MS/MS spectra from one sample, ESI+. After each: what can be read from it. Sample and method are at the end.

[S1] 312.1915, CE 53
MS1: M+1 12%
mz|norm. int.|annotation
312.192|969|C15H26N3O4+ precursor
301.778|51|
215.139|119|C10H19N2O3+ loss of C5H7NO
213.125|51|
169.134|189|C9H17N2O+
167.118|225|C9H15N2O+
149.889|49|
138.091|87|C8H12NO+
110.097|627|C7H12N+
70.065|999|C4H8N+
Result: Best ion formula, uncertain: C15H26N3O4+. Confidence 0.50. Eluted at 4.2 min.
Candidates for C15H25N3O4 [M+H]+, with the chance of each: Pro-Pro-Val, CC(C)C(NC(=O)C1CCCN1C(=O)C1CCCN1)C(=O)O 0.21 | not listed 0.79

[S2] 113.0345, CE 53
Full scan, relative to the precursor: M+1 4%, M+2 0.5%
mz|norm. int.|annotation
113.035|999|C4H5N2O2+ precursor
96.008|335|C4H2NO2+ loss of NH3
95.024|30|C4H3N2O+ loss of H2O
92.004|32|
72.081|122|
70.029|477|C3H4NO+ loss of HNCO
57.058|25|
Result: Ion formula C4H5N2O2+; adduct and structure open. Confidence 1.00. Eluted at 1.9 min.

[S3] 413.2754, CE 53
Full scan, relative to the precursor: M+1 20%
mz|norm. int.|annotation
413.276|999|C20H37N4O5+ precursor
141.102|181|C7H13N2O+
126.128|113|C8H16N+
124.076|865|C7H10NO+
96.081|665|C6H10N+
86.097|149|C5H12N+
84.045|257|C4H6NO+
82.065|133|C5H8N+
81.057|111|
55.055|110|C4H7+
Result: Level 4: C20H36N4O5 | [M+H]+. Eluted at 2.3 min.

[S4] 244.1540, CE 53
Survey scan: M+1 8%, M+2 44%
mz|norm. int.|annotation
244.154|82|C12H22NO4+ precursor
169.122|96|C10H17O2+ loss of C2H5NO2
151.112|99|C10H15O+ loss of C2H7NO3
123.117|999|C9H15+
109.101|85|C8H13+
95.085|83|C7H11+
81.070|583|C6H9+
79.054|119|C6H7+
69.070|51|C5H9+
67.054|94|C5H7+
Result: Ion formula C12H22NO4+; adduct and structure open. Class: Carboxylic acids and derivatives. Confidence 0.99. Eluted at 1.9 min.

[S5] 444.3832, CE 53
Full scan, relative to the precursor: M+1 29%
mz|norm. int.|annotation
444.384|999|C29H50NO2+ precursor
426.373|142|C29H48NO+ loss of H2O
260.201|117|C17H26NO+
222.221|57|C15H28N+
95.049|51|C6H7O+
92.004|90|
91.054|113|C7H7+
81.070|97|C6H9+
69.070|55|C5H9+
67.054|60|C5H7+
Result: Ion formula C29H50NO2+; adduct and structure open. Confidence 0.91. Eluted at 4.4 min.

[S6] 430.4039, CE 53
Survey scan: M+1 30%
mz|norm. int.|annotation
430.405|999|C29H52NO+ precursor
262.216|101|C17H28NO+
224.237|67|C15H30N+
110.097|37|C7H12N+
105.070|59|C8H9+
91.054|71|C7H7+
84.081|36|C5H10N+
79.054|55|C6H7+
69.070|41|C5H9+
55.055|46|C4H7+
Result: Formula C29H51NO ([M+H]+), rings plus double bonds: 5. No structure assigned. Eluted at 3.9 min.

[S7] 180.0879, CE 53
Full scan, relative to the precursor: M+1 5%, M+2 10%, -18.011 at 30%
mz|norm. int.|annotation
180.088|999|C7H10N5O+ precursor
153.041|108|
110.035|304|C4H4N3O+ loss of C3H6N2
92.110|141|
92.001|165|C4N2O+•
82.040|47|C3H4N3+ loss of C4H6N2O
71.061|119|C3H7N2+
55.029|105|C2H3N2+
Result: C7H10N5O+; most likely C7H9N5O as [M+H]+. No structure assigned. Class: Imidazopyrimidines. Confidence 0.98. Eluted at 2.5 min.
Candidates for C7H9N5O [M+H]+, with the chance of each: CN(C)c1nc2nc[nH]c2c(=O)[nH]1 0.46 | not listed 0.54

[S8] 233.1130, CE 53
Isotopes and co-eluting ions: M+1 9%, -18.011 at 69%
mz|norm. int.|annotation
215.103|336|C9H15N2O4+ loss of H2O
198.237|88|
173.092|236|C7H13N2O3+ loss of C2H4O2
120.066|999|C4H10NO3+
114.055|260|C5H8NO2+
102.055|322|C4H8NO2+
92.001|114|C4N2O+•
86.060|353|C4H8NO+
74.060|678|C3H8NO+
56.050|410|C3H6N+
Result: C9H17N2O5+; most likely C9H16N2O5 as [M+H]+. No structure assigned. Class: Carboxylic acids and derivatives. Confidence 1.00. Eluted at 3.0 min.
Candidates for C9H16N2O5 [M+H]+, with the chance of each: 2-[[(2S)-2-acetamidopropanoyl]amino]-3-hydroxybutanoic acid, CC(=O)NC(C)C(=O)NC(C(=O)O)C(C)O (in silico) 0.14 | 2-(2-acetamidopropanoylamino)-4-hydroxybutanoic acid, CC(=O)NC(C)C(=O)NC(CCO)C(=O)O 0.06 | not listed 0.80

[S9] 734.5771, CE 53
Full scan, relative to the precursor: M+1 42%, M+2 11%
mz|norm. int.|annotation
734.582|66|C40H80NO10+ precursor
572.525|999|C34H70NO5+
282.279|88|C18H36NO+
264.269|127|C18H34N+
86.060|73|C4H8NO+
69.070|80|C5H9+
67.054|76|C5H7+
60.045|490|C2H6NO+
56.050|90|C3H6N+
55.055|146|C4H7+
Result: Ion formula C40H80NO10+; adduct and structure open. Confidence 0.92. Eluted at 2.2 min.

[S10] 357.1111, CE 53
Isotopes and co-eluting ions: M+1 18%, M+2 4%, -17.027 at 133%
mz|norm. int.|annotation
323.059|859|
243.102|819|
133.065|717|C9H9O+
123.044|999|C7H7O2+
115.054|160|C9H7+
107.049|429|C7H7O+
105.070|318|C8H9+
103.054|141|C8H7+
95.049|269|C6H7O+
67.054|122|C5H7+
Result: Ion formula C15H21N2O6S+; adduct and structure open. This ion alone may not settle the call. Confidence 0.93. Eluted at 1.7 min.

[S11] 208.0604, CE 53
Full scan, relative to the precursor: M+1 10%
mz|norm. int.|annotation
190.050|72|C10H8NO3+ loss of H2O
162.055|999|C9H8NO2+ loss of CH2O2
144.045|77|C9H6NO+ loss of CH2O2 + H2O
134.060|158|C8H8NO+ loss of C2H2O3
121.084|49|
116.050|317|C8H6N+ loss of C2H4O4
108.088|42|
106.863|43|
92.120|43|
89.039|200|C7H5+
Result: C10H10NO4+; most likely C10H9NO4 as [M+H]+. No structure assigned. Class: Indoles and derivatives. Confidence 0.95. Eluted at 3.1 min.
Candidates for C10H9NO4 [M+H]+, with the chance of each: 2-(7-hydroxy-2-oxo-1,3-dihydroindol-3-yl)acetic acid, O=C(O)CC1C(=O)Nc2c(O)cccc21 0.14 | 2-(6-hydroxy-2-oxo-1,3-dihydroindol-3-yl)acetic acid, O=C(O)CC1C(=O)Nc2cc(O)ccc21 0.05 | 2-(5-hydroxy-2-oxo-1,3-dihydroindol-3-yl)acetic acid, O=C(O)CC1C(=O)Nc2ccc(O)cc21 (in silico) 0.03 | not listed 0.78

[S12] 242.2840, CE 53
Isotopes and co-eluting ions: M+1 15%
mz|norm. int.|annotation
242.284|999|C16H36N+ precursor
141.167|14|
92.002|25|
85.101|39|C6H13+
71.086|33|C5H11+
57.070|79|C4H9+
53.002|15|
Result: Ion formula C16H36N+; adduct and structure open. Class: Organonitrogen compounds. Confidence 1.00. Eluted at 3.6 min.

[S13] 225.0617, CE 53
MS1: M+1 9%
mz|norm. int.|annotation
151.062|999|C6H7N4O+ loss of C2H2O3
113.035|715|C4H5N2O2+
96.008|248|C4H2NO2+
92.002|421|
84.045|205|C4H6NO+
70.029|258|C3H4NO+
Result: Ion formula C8H9N4O4+; adduct and structure open. Confidence 1.00. Eluted at 1.9 min.

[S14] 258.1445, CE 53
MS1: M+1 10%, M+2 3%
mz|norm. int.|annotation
258.145|999|C11H20N3O4+ precursor
241.119|901|C11H17N2O4+ loss of NH3
146.069|233|
130.086|261|C6H12NO2+
124.076|852|C7H10NO+
96.081|671|C6H10N+
84.081|873|C5H10N+
84.044|421|C4H6NO+
70.065|591|C4H8N+
66.971|176|
Result: Best ion formula, uncertain: C11H20N3O4+. Class: Carboxylic acids and derivatives. Confidence 0.78. Eluted at 2.5 min.

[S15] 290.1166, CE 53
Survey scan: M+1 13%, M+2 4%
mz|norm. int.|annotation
290.117|999|C11H20N3O4S+ precursor
130.050|136|C5H8NO3+
116.053|146|C5H10NS+
99.026|933|C5H7S+
84.044|471|C4H6NO+
82.065|251|C5H8N+
65.039|221|C5H5+
58.995|379|C2H3S+
58.065|446|C3H8N+
55.054|79|C4H7+
Result: Best formula C11H19N3O4S as [M+H]+; not identified further. Eluted at 2.9 min.

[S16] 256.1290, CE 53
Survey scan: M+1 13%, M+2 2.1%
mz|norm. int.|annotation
256.130|82|C11H18N3O4+ precursor
185.092|999|C8H13N2O3+ loss of C3H5NO
114.055|228|C5H8NO2+
92.006|63|
92.001|102|C4N2O+•
86.060|236|C4H8NO+
Result: Best ion formula, uncertain: C11H18N3O4+. Possibly formed in the source. Confidence 0.79. Eluted at 2.5 min.

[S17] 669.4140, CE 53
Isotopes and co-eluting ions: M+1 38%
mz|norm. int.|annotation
669.416|999|C35H61N2O8S+ precursor
539.352|939|C29H51N2O5S+
149.075|331|C5H13N2OS+
119.086|215|C9H11+
105.070|283|C8H9+
102.037|238|C4H8NS+
91.054|349|C7H7+
72.045|195|C3H6NO+
67.055|233|C5H7+
61.011|286|C2H5S+
Result: C35H61N2O8S+; most likely C35H60N2O8S as [M+H]+. No structure assigned. Confidence 0.92. Eluted at 2.1 min.
Candidates for C35H60N2O8S [M+H]+, with the chance of each: CC(CCC(=O)SCCNC(=O)CCNC(=O)C(O)C(C)(C)CO)C1CCC2C3C(O)CC4CC(O)CCC4(C)C3CC(O)C12C (in silico) 0.17 | not listed 0.83

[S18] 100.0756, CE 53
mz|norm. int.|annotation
100.076|999|C5H10NO+ precursor
90.984|17|
69.034|46|C4H5O+ loss of CH5N
58.029|136|C2H4NO+ loss of C3H6
Result: Ion formula C5H10NO+; adduct and structure open. Confidence 0.99. Eluted at 3.2 min.

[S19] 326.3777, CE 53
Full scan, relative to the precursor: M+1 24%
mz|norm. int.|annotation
326.378|999|C22H48N+ precursor
186.222|236|C12H28N+
165.066|29|
119.061|36|
92.006|25|
92.000|24|
85.101|24|C6H13+
71.085|29|C5H11+
58.065|111|C3H8N+
57.070|89|C4H9+
Result: Didecyl-dimethylammonium, CCCCCCCCCC[N+](C)(C)CCCCCCCCCC or a close isomer (C22H48N, [M]+). Class: Organonitrogen compounds. Confidence 0.94. Eluted at 3.0 min.
Candidates for C22H48N [M]+, with the chance of each: Didecyl-dimethylammonium, CCCCCCCCCC[N+](C)(C)CCCCCCCCCC 0.94 | not listed 0.06

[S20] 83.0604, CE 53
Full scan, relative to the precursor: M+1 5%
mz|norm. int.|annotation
76.947|252|
66.033|250|C4H4N+ loss of NH3
56.050|999|C3H6N+ loss of HCN
53.003|264|
Result: Ion formula C4H7N2+; adduct and structure open. Possibly formed in the source. Confidence 1.00. Eluted at 3.5 min.

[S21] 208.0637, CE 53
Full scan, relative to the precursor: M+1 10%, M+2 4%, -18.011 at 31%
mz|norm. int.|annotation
190.053|163|C7H12NO3S+ loss of H2O
176.038|243|C6H10NO3S+ loss of CH4O
162.059|293|C6H12NO2S+ loss of CH2O2
148.043|325|C5H10NO2S+ loss of C2H4O2
102.038|218|C4H8NS+
86.990|142|C3H3OS+
85.011|429|C4H5S+
84.045|151|C4H6NO+
59.050|188|C3H7O+
58.995|999|C2H3S+
Result: C7H14NO4S+; most likely C7H13NO4S as [M+H]+. No structure assigned. Class: Carboxylic acids and derivatives. Confidence 0.99. Eluted at 1.9 min.
Candidates for C7H13NO4S [M+H]+, with the chance of each: COC(C)C(=O)NC(CS)C(=O)O (in silico) 0.06 | CC(CC(=O)O)NC(CS)C(=O)O (in silico) 0.05 | not listed 0.89

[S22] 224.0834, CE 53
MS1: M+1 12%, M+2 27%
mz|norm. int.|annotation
224.084|202|C12H15ClNO+ precursor
207.057|359|C12H12ClO+ loss of NH3
179.062|211|C11H12Cl+ loss of CH3NO
165.010|72|C9H6ClO+ loss of C3H9N
163.031|92|C10H8Cl+ loss of C2H7NO
128.062|64|
125.015|999|C7H6Cl+ loss of C5H9NO
116.062|60|
115.054|88|C9H7+
89.038|84|C7H5+
Result: Ion formula C12H15ClNO+; adduct and structure open. Class: Benzene and substituted derivatives. Confidence 1.00. Eluted at 3.5 min.

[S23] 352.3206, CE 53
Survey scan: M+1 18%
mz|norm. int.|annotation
352.322|999|C22H42NO2+ precursor
119.086|69|C9H11+
95.085|115|C7H11+
92.005|81|
90.091|141|C4H12NO+
81.070|126|C6H9+
72.081|900|C4H10N+
70.065|68|C4H8N+
67.054|212|C5H7+
55.055|163|C4H7+
Result: Ion formula C22H42NO2+; adduct and structure open. Class: Fatty Acyls. Possibly formed in the source. Confidence 1.00. Eluted at 2.6 min.

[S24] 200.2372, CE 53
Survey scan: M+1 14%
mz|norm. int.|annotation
200.237|999|C13H30N+ precursor
92.002|68|
71.086|97|C5H11+
57.070|191|C4H9+
53.003|37|
Result: Ion formula C13H30N+; adduct and structure open. Class: Organonitrogen compounds. Confidence 1.00. Eluted at 3.8 min.

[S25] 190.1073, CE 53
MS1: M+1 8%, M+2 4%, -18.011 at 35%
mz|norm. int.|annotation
173.063|139|
172.097|430|C8H14NO3+ loss of H2O
115.075|142|C6H11O2+ loss of C2H5NO2
92.004|117|
86.097|199|C5H12N+
76.039|546|C2H6NO2+
69.070|999|C5H9+
67.054|99|C5H7+
59.049|161|C3H7O+
58.995|481|
Result: Ion formula C8H16NO4+; adduct and structure open. Confidence 1.00. Eluted at 2.1 min.

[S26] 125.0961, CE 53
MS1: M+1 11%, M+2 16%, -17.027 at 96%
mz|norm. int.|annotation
125.096|999|C8H13O+ precursor
107.086|287|C8H11+ loss of H2O
92.003|105|
91.054|113|C7H7+ loss of CH6O
84.044|222|
83.049|121|C5H7O+ loss of C3H6
55.055|209|C4H7+ loss of C4H6O
Result: C8H13O+; most likely C8H12O as [M+H]+. No structure assigned. Class: Organooxygen compounds. Confidence 0.97. Eluted at 3.7 min.
Candidates for C8H12O [M+H]+, with the chance of each: 6-Methyl-3,5-heptadien-2-one, CC(=O)C=CC=C(C)C 0.06 | 3,6-dimethylcyclohex-2-en-1-one, CC1=CC(=O)C(C)CC1 0.05 | 2,4-Octadienal, CCCC=CC=CC=O 0.05 | 2-methylhepta-2,5-dien-4-one, CC=CC(=O)C=C(C)C 0.04 | 4-methylhepta-3,5-dien-2-one, CC=CC(C)=CC(C)=O 0.04 | not listed 0.76

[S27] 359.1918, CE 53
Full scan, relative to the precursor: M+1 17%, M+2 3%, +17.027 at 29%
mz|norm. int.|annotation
284.161|320|C13H22N3O4+ loss of C2H5NO2
256.166|146|C12H22N3O3+
185.092|61|C8H13N2O3+
175.108|139|C7H15N2O3+
143.118|81|C7H15N2O+
114.055|56|C5H8NO2+
92.006|73|
92.000|80|
72.081|999|C4H10N+
55.055|194|C4H7+
Result: C15H27N4O6+; most likely C15H26N4O6 as [M+H]+. No structure assigned. Class: Polypeptides. Confidence 0.97. Eluted at 2.5 min.
Candidates for C15H26N4O6 [M+H]+, with the chance of each: CC(=O)NC(C)C(=O)NC(C)C(=O)NC(C(=O)NCC(=O)O)C(C)C (in silico) 0.20 | not listed 0.80

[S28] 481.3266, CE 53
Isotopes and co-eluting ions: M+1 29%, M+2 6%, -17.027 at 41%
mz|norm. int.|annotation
481.329|134|C26H45N2O6+ precursor
464.301|999|C26H42NO6+ loss of NH3
446.290|149|C26H40NO5+ loss of H2O + NH3
335.236|120|
209.132|128|C16H17+
155.086|115|C12H11+
105.070|194|C8H9+
91.054|193|C7H7+
81.070|125|C6H9+
79.054|114|C6H7+
Result: C26H45N2O6+; most likely C26H41NO6 as [M+NH4]+. No structure assigned. Confidence 0.71. Eluted at 1.9 min.
Candidates for C26H41NO6 [M+NH4]+, with the chance of each: 7-oxo-glycodeoxycholate, CC(CCC(=O)NCC(=O)O)C1CCC2C3C(=O)CC4CC(O)CCC4(C)C3CC(O)C12C 0.12 | not listed 0.88

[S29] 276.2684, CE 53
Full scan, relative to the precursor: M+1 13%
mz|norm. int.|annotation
276.269|504|C19H34N+ precursor
184.207|90|C12H26N+ loss of C7H8
91.054|999|C7H7+
65.039|108|C5H5+
58.065|234|C3H8N+
Result: Ion formula C19H34N+; adduct and structure open. Class: Benzene and substituted derivatives. Confidence 1.00. Eluted at 3.2 min.

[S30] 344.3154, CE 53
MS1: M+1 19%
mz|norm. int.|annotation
344.316|999|C20H42NO3+ precursor
327.201|68|
300.290|163|C18H38NO2+ loss of C2H4O
282.280|73|C18H36NO+ loss of C2H6O2
88.076|187|C4H10NO+
69.070|69|C5H9+
67.054|64|C5H7+
60.045|805|C2H6NO+
56.050|68|C3H6N+
55.055|88|C4H7+
Result: Ion formula C20H42NO3+; adduct and structure open. Confidence 0.98. Eluted at 4.7 min.
Candidates for C20H41NO3 [M+H]+, with the chance of each: 4-(hydroxymethyl)-2-methyl-6-tetradecyl-1,3-oxazinan-5-ol, CCCCCCCCCCCCCCC1OC(C)NC(CO)C1O 0.39 | not listed 0.61

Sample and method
Acquired on: Thermo Q Exactive Orbitrap
Run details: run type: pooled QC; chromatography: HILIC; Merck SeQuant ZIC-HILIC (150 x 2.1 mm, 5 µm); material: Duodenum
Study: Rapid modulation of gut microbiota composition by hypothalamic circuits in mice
